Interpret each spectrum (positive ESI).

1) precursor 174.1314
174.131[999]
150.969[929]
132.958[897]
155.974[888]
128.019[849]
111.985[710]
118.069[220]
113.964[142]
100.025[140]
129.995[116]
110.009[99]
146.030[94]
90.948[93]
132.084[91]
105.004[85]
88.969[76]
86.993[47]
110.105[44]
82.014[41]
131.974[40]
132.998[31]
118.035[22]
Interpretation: No annotation. Elutes at 0.5 min.

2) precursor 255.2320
83.086[999] (C6H11+ loss of C10H20O2)
97.102[948] (C7H13+ loss of C9H18O2)
95.086[542] (C7H11+ loss of C9H20O2)
135.117[502] (C10H15+ loss of C6H16O2)
81.070[481] (C6H9+ loss of C10H22O2)
109.101[400] (C8H13+ loss of C8H18O2)
121.101[376] (C9H13+ loss of C7H18O2)
219.211[369] (C16H27+ loss of 2 H2O)
107.086[368] (C8H11+ loss of C8H20O2)
255.233[345] (C16H31O2+ (precursor))
111.117[341] (C8H15+ loss of C8H16O2)
149.133[327]
93.070[309] (C7H9+ loss of C9H22O2)
85.102[273] (C6H13+ loss of C10H18O2)
237.222[252] (C16H29O+ loss of H2O)
163.148[244]
123.117[213] (C9H15+ loss of C7H16O2)
97.065[211] (C6H9O+ loss of C10H22O)
139.112[192] (C9H15O+ loss of C7H16O)
111.081[156] (C7H11O+ loss of C9H20O)
177.164[148] (C13H21+ loss of C3H10O2)
79.055[146] (C6H7+ loss of C10H24O2)
Interpretation: The ion is C16H31O2+. Likely class: Fatty Acyls. Elutes at 0.5 min.

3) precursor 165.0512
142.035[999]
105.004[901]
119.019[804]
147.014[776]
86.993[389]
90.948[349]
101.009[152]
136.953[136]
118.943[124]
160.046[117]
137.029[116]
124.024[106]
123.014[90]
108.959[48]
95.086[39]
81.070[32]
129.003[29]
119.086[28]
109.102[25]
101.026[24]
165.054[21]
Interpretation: Not annotated. Elutes at 0.5 min.

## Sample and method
Instrument: Q Exactive
Preparation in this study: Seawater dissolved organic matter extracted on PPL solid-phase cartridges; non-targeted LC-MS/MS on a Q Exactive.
Sample metadata: run type: pooled QC
Study: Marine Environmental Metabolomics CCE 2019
